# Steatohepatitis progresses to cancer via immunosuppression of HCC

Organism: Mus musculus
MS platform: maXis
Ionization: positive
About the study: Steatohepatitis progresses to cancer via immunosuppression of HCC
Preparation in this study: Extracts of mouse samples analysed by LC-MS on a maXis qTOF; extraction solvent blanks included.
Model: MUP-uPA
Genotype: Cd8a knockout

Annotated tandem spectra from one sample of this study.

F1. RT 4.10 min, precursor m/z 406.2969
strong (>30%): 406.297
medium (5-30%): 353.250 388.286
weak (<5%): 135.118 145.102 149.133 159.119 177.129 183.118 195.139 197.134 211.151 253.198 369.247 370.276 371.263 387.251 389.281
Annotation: Tentative composition C24H40NO4+. Estimated probability 0.55.
Peak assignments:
m/z 135.118 C10H15+
m/z 145.102 C11H13+
m/z 149.133 C11H17+
m/z 159.119 C12H15+
m/z 177.129 C12H17O+
m/z 183.118 C14H15+
m/z 195.139 C12H19O2+
m/z 197.134 C15H17+
m/z 211.151 C16H19+
m/z 353.250 C24H33O2+ (loss of 2 H2O + NH3)
m/z 370.276 C24H36NO2+ (loss of 2 H2O)
m/z 371.263 C24H35O3+ (loss of H2O + NH3)
m/z 388.286 C24H38NO3+ (loss of H2O)
m/z 406.297 C24H40NO4+ (precursor)

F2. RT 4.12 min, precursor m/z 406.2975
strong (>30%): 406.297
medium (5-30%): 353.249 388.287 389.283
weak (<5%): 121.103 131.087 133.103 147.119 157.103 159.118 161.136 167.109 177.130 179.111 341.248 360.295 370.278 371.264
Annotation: The ion is C24H40NO4+. Class: Steroids and steroid derivatives. Estimated probability 1.00.
Peak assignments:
m/z 121.103 C9H13+
m/z 131.087 C10H11+
m/z 133.103 C10H13+
m/z 147.119 C11H15+
m/z 157.103 C12H13+
m/z 159.118 C12H15+
m/z 167.109 C10H15O2+
m/z 177.130 C12H17O+
m/z 341.248 C23H33O2+ (loss of CH7NO2)
m/z 353.249 C24H33O2+ (loss of 2 H2O + NH3)
m/z 360.295 C23H38NO2+ (loss of CH2O2)
m/z 370.278 C24H36NO2+ (loss of 2 H2O)
m/z 371.264 C24H35O3+ (loss of H2O + NH3)
m/z 388.287 C24H38NO3+ (loss of H2O)
m/z 406.297 C24H40NO4+ (precursor)

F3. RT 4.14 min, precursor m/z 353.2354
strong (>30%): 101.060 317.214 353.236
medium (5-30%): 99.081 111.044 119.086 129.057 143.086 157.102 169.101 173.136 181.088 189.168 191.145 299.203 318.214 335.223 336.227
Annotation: Tentative composition C20H33O5+. Estimated probability 0.79.
Peak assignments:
m/z 99.081 C6H11O+
m/z 101.060 C5H9O2+
m/z 111.044 C6H7O2+
m/z 119.086 C9H11+
m/z 129.057 C6H9O3+
m/z 143.086 C11H11+
m/z 157.102 C12H13+
m/z 169.101 C13H13+
m/z 181.088 C10H13O3+
m/z 191.145 C13H19O+
m/z 299.203 C20H27O2+ (loss of 3 H2O)
m/z 317.214 C20H29O3+ (loss of 2 H2O)
m/z 335.223 C20H31O4+ (loss of H2O)
m/z 353.236 C20H33O5+ (precursor)

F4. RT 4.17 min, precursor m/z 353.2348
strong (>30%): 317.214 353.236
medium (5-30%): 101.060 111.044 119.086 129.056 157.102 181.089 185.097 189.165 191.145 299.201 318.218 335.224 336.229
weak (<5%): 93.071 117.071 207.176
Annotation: The ion is C20H33O5+. Estimated probability 1.00.
Peak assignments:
m/z 93.071 C7H9+
m/z 101.060 C5H9O2+
m/z 111.044 C6H7O2+
m/z 117.071 C9H9+
m/z 119.086 C9H11+
m/z 129.056 C6H9O3+
m/z 157.102 C12H13+
m/z 181.089 C10H13O3+
m/z 185.097 C13H13O+
m/z 189.165 C14H21+
m/z 191.145 C13H19O+
m/z 207.176 C14H23O+
m/z 299.201 C20H27O2+ (loss of 3 H2O)
m/z 317.214 C20H29O3+ (loss of 2 H2O)
m/z 335.224 C20H31O4+ (loss of H2O)
m/z 353.236 C20H33O5+ (precursor)

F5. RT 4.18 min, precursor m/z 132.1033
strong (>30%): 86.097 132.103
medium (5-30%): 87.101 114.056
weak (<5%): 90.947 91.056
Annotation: C6H14NO2+; most likely C6H13NO2 as [M+H]+. No structure assigned. Class: Carboxylic acids and derivatives. Estimated probability 0.98.
Structure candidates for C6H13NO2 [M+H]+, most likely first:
Leucine, CC(C)CC(N)C(=O)O 0.36
other 0.64
Peak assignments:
m/z 86.097 C5H12N+ (loss of CH2O2)
m/z 132.103 C6H14NO2+ (precursor)

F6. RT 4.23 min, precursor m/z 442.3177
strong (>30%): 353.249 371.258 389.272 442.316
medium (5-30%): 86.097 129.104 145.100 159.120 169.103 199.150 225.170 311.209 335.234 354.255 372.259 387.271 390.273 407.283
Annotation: The ion is C24H44NO6+. Class: Steroids and steroid derivatives. Estimated probability 1.00.
Peak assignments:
m/z 169.103 C13H13+
m/z 199.150 C15H19+
m/z 353.249 C24H33O2+ (loss of H11NO4)
m/z 371.258 C24H35O3+ (loss of H9NO3)
m/z 389.272 C24H37O4+ (loss of 2 H2O + NH3)
m/z 407.283 C24H39O5+ (loss of H2O + NH3)
m/z 442.316 C24H44NO6+ (precursor)

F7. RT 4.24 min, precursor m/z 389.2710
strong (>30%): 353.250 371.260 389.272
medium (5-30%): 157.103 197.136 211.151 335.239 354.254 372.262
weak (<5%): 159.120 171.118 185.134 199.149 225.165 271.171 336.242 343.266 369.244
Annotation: The ion is C24H37O4+. Class: Steroids and steroid derivatives. Estimated probability 1.00.
Peak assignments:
m/z 157.103 C12H13+
m/z 185.134 C14H17+
m/z 197.136 C15H17+
m/z 211.151 C16H19+
m/z 225.165 C17H21+
m/z 271.171 C18H23O2+
m/z 335.239 C24H31O+ (loss of 3 H2O)
m/z 343.266 C23H35O2+ (loss of CH2O2)
m/z 353.250 C24H33O2+ (loss of 2 H2O)
m/z 371.260 C24H35O3+ (loss of H2O)
m/z 389.272 C24H37O4+ (precursor)

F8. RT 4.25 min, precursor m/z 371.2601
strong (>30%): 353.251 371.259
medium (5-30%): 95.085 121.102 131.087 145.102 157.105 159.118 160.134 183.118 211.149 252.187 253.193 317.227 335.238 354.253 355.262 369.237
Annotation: The ion is C24H35O3+. Estimated probability 0.99.
Peak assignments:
m/z 95.085 C7H11+
m/z 121.102 C9H13+
m/z 131.087 C10H11+
m/z 145.102 C11H13+
m/z 159.118 C12H15+
m/z 183.118 C14H15+
m/z 211.149 C16H19+
m/z 317.227 C24H29+ (loss of 3 H2O)
m/z 335.238 C24H31O+ (loss of 2 H2O)
m/z 353.251 C24H33O2+ (loss of H2O)
m/z 371.259 C24H35O3+ (precursor)

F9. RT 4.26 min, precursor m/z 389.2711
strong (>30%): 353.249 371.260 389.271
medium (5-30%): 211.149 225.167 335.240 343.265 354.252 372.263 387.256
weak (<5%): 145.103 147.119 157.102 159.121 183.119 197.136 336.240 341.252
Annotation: The ion is C24H37O4+. Class: Steroids and steroid derivatives. Estimated probability 1.00.
Peak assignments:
m/z 145.103 C11H13+
m/z 147.119 C11H15+
m/z 157.102 C12H13+
m/z 183.119 C14H15+
m/z 211.149 C16H19+
m/z 225.167 C17H21+
m/z 335.240 C24H31O+ (loss of 3 H2O)
m/z 341.252 C23H33O2+ (loss of CH4O2)
m/z 343.265 C23H35O2+ (loss of CH2O2)
m/z 353.249 C24H33O2+ (loss of 2 H2O)
m/z 371.260 C24H35O3+ (loss of H2O)
m/z 389.271 C24H37O4+ (precursor)

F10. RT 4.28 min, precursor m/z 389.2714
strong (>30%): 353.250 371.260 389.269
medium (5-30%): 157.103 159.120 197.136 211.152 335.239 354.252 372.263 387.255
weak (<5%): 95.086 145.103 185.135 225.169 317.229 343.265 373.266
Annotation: The ion is C24H37O4+. Class: Steroids and steroid derivatives. Estimated probability 1.00.
Peak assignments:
m/z 95.086 C7H11+
m/z 145.103 C11H13+
m/z 157.103 C12H13+
m/z 185.135 C14H17+
m/z 317.229 C24H29+ (loss of H8O4)
m/z 335.239 C24H31O+ (loss of 3 H2O)
m/z 343.265 C23H35O2+ (loss of CH2O2)
m/z 353.250 C24H33O2+ (loss of 2 H2O)
m/z 371.260 C24H35O3+ (loss of H2O)
m/z 389.269 C24H37O4+ (precursor)

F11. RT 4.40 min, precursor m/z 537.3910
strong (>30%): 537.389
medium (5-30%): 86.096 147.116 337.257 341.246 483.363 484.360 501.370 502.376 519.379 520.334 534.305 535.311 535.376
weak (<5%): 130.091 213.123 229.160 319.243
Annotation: The ion is C30H53N2O6+. Class: Steroids and steroid derivatives. Estimated probability 0.92.
Structure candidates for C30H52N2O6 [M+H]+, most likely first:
Lys-CA, CC(CCC(=O)NC(CCCCN)C(=O)O)C1CCC2C3C(O)CC4CC(O)CCC4(C)C3CC(O)C12C 0.20
CC(CCC(=O)C(N)(CCCCN)C(=O)O)C1CCC2C3C(O)CC4CC(O)CCC4(C)C3CC(O)C12C 0.04
CC(CCC(=O)NCCCCC(N)C(=O)O)C1CCC2C3C(O)C(O)C4CC(O)CCC4(C)C3CCC12C (in silico) 0.03
other 0.73
Peak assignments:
m/z 86.096 C5H12N+
m/z 213.123 C10H17N2O3+
m/z 229.160 C16H21O+
m/z 319.243 C19H31N2O2+
m/z 341.246 C18H33N2O4+
m/z 483.363 C30H47N2O3+ (loss of 3 H2O)
m/z 501.370 C30H49N2O4+ (loss of 2 H2O)
m/z 519.379 C30H51N2O5+ (loss of H2O)
m/z 537.389 C30H53N2O6+ (precursor)

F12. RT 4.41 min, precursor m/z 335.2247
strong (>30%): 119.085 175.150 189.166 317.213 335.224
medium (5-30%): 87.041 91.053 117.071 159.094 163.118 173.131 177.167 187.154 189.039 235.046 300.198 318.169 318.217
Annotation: The ion is C20H31O4+. Estimated probability 0.92.
Peak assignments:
m/z 117.071 C9H9+
m/z 119.085 C9H11+
m/z 175.150 C13H19+
m/z 177.167 C13H21+
m/z 189.166 C14H21+
m/z 317.213 C20H29O3+ (loss of H2O)
m/z 335.224 C20H31O4+ (precursor)

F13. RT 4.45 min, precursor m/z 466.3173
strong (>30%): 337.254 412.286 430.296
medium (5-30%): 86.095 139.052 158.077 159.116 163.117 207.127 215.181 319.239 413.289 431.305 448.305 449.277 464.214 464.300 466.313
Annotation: The ion is C26H44NO6+. Class: Steroids and steroid derivatives. Estimated probability 0.99.
Peak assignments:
m/z 215.181 C16H23+
m/z 337.254 C24H33O+
m/z 412.286 C26H38NO3+ (loss of 3 H2O)
m/z 430.296 C26H40NO4+ (loss of 2 H2O)

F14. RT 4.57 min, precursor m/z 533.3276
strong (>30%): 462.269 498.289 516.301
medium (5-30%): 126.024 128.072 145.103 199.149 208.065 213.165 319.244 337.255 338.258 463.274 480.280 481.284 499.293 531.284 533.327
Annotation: [M+NH4]+ of C26H45NO7S. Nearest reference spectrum Taurocholic acid, OC1CC2C(C(O)CC3CC(O)CCC32C)C2CCC(C(C)CCC(=O)NCCS(=O)(=O)O)C12C; the fit is partial, so an isomer is as likely. Belongs to Steroids and steroid derivatives.
Peak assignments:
m/z 126.024 C2H8NO3S+
m/z 145.103 C11H13+
m/z 199.149 C15H19+
m/z 208.065 C7H14NO4S+
m/z 213.165 C16H21+
m/z 462.269 C26H40NO4S+ (loss of H9NO3)
m/z 480.280 C26H42NO5S+ (loss of 2 H2O + NH3)
m/z 498.289 C26H44NO6S+ (loss of H2O + NH3)
m/z 516.301 C26H46NO7S+ (loss of NH3)
m/z 533.327 C26H49N2O7S+ (precursor)

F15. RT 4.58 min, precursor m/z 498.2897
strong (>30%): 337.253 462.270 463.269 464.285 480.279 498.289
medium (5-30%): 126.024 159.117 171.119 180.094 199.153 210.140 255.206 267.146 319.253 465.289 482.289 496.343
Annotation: The ion is C26H44NO6S+. Class: Steroids and steroid derivatives. Estimated probability 0.94.
Peak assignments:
m/z 126.024 C2H8NO3S+
m/z 159.117 C12H15+
m/z 171.119 C13H15+
m/z 199.153 C12H23S+
m/z 337.253 C24H33O+
m/z 462.270 C26H40NO4S+ (loss of 2 H2O)
m/z 480.279 C26H42NO5S+ (loss of H2O)
m/z 498.289 C26H44NO6S+ (precursor)

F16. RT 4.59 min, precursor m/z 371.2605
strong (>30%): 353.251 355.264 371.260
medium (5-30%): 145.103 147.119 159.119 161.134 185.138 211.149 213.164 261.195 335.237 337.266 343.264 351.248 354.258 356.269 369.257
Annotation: The ion is C24H35O3+. Estimated probability 0.98.
Peak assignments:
m/z 145.103 C11H13+
m/z 147.119 C11H15+
m/z 159.119 C12H15+
m/z 161.134 C12H17+
m/z 211.149 C16H19+
m/z 213.164 C16H21+
m/z 335.237 C24H31O+ (loss of 2 H2O)
m/z 343.264 C23H35O2+ (loss of CO)
m/z 353.251 C24H33O2+ (loss of H2O)
m/z 371.260 C24H35O3+ (precursor)

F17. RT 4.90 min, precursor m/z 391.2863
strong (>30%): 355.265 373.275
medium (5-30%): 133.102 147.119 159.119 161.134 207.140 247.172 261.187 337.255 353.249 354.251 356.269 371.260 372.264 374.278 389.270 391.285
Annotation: The ion is C24H39O4+. Class: Steroids and steroid derivatives. Estimated probability 1.00.
Peak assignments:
m/z 133.102 C10H13+
m/z 147.119 C11H15+
m/z 159.119 C12H15+
m/z 161.134 C12H17+
m/z 207.140 C13H19O2+
m/z 247.172 C16H23O2+
m/z 261.187 C17H25O2+
m/z 337.255 C24H33O+ (loss of 3 H2O)
m/z 355.265 C24H35O2+ (loss of 2 H2O)
m/z 373.275 C24H37O3+ (loss of H2O)
m/z 391.285 C24H39O4+ (precursor)

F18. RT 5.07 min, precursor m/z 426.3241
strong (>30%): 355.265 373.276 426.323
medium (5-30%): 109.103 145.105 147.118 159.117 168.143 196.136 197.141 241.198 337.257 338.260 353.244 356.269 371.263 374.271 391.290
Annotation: C24H40O5, [M+NH4]+: cholic acid or an isomer (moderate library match). CC(CCC(=O)O)C1CCC2C3C(O)CC4CC(O)CCC4(C)C3CC(O)C12C. Class: Lipids and lipid-like molecules > Steroids and steroid derivatives.
Peak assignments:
m/z 147.118 C11H15+
m/z 159.117 C12H15+
m/z 337.257 C24H33O+ (loss of H11NO4)
m/z 355.265 C24H35O2+ (loss of H9NO3)
m/z 373.276 C24H37O3+ (loss of 2 H2O + NH3)
m/z 374.271 C23H36NO3+ (loss of CH8O2)
m/z 391.290 C24H39O4+ (loss of H2O + NH3)
m/z 426.323 C24H44NO5+ (precursor)

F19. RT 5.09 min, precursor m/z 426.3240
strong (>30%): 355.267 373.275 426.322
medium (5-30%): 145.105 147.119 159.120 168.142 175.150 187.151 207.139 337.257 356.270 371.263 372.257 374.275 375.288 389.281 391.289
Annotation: Tentative: cholic acid (C24H40O5, [M+NH4]+), CC(CCC(=O)O)C1CCC2C3C(O)CC4CC(O)CCC4(C)C3CC(O)C12C, or a close isomer. (Lipids and lipid-like molecules / Steroids and steroid derivatives).
Peak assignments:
m/z 147.119 C11H15+
m/z 337.257 C24H33O+ (loss of H11NO4)
m/z 355.267 C24H35O2+ (loss of H9NO3)
m/z 373.275 C24H37O3+ (loss of 2 H2O + NH3)
m/z 374.275 C23H36NO3+ (loss of CH8O2)
m/z 391.289 C24H39O4+ (loss of H2O + NH3)
m/z 426.322 C24H44NO5+ (precursor)

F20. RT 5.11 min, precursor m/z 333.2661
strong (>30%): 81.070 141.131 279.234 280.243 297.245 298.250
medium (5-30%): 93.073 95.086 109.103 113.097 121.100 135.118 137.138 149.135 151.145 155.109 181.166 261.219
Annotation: C18H37O5+; most likely C18H36O5 as [M+H]+. No structure assigned. Class: Fatty Acyls. Estimated probability 0.91.
Peak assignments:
m/z 81.070 C6H9+
m/z 95.086 C7H11+
m/z 109.103 C8H13+
m/z 113.097 C7H13O+
m/z 135.118 C10H15+
m/z 155.109 C9H15O2+
m/z 279.234 C18H31O2+ (loss of 3 H2O)
m/z 297.245 C18H33O3+ (loss of 2 H2O)
